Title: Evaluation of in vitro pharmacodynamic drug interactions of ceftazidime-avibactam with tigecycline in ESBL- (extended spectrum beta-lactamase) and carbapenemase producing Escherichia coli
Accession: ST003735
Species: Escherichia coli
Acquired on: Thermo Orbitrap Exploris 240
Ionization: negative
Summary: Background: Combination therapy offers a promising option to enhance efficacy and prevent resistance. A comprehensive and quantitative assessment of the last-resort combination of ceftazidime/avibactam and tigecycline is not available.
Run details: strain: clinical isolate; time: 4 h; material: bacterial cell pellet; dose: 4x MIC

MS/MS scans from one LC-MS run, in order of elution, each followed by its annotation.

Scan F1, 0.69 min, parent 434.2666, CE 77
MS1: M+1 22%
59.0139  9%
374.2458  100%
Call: The ion is C23H36N3O5-.
Fragment ions: m/z 374.2458 C21H32N3O3-; m/z 59.0139 C2H3O2-

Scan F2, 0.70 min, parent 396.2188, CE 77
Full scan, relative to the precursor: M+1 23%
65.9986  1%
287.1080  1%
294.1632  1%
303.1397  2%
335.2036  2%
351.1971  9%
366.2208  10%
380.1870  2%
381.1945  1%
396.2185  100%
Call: Formula C24H31NO4 ([M-H]-), rings plus double bonds: 10. No structure assigned.
Fragment ions: m/z 396.2185 C24H30NO4- (precursor); m/z 381.1945 C23H27NO4-•; m/z 380.1870 C23H26NO4-; m/z 351.1971 C23H27O3-; m/z 303.1397 C21H19O2-; m/z 65.9986 C3NO-

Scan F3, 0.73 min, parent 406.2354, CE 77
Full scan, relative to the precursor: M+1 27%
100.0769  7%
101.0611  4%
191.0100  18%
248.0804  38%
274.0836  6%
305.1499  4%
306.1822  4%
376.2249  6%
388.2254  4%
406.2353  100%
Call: Formula only (level 4): C21H33N3O5, [M-H]-.
Fragment ions: m/z 406.2353 C21H32N3O5- (precursor); m/z 388.2254 C21H30N3O4-; m/z 376.2249 C20H30N3O4-; m/z 306.1822 C16H24N3O3-; m/z 305.1499 C16H21N2O4-; m/z 248.0804 C12H12N2O4-•; m/z 101.0611 C5H9O2-; m/z 100.0769 C5H10NO-

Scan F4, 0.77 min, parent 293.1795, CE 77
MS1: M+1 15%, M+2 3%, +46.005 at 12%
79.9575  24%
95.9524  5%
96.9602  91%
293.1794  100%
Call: C14H29O4S-; most likely C14H30O4S as [M-H]-. No structure assigned. Class: Organic sulfuric acids and derivatives.
Fragment ions: m/z 293.1794 C14H29O4S- (precursor); m/z 96.9602 HO4S-
Ranked candidates for C14H30O4S [M-H]-: Myristyl sulfate, CCCCCCCCCCCCCCOS(=O)(=O)O 30%; sodium-tetradecyl-sulfate, CCCCC(CC)CCC(CC(C)C)OS(=O)(=O)O 14%; not listed 56%

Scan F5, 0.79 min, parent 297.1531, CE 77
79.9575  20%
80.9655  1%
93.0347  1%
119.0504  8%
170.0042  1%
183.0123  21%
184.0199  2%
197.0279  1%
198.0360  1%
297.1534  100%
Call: The ion is C16H25O3S-. Class: Benzene and substituted derivatives. Possibly formed in the source.
Fragment ions: m/z 297.1534 C16H25O3S- (precursor); m/z 184.0199 C8H8O3S-•; m/z 183.0123 C8H7O3S-; m/z 119.0504 C8H7O-
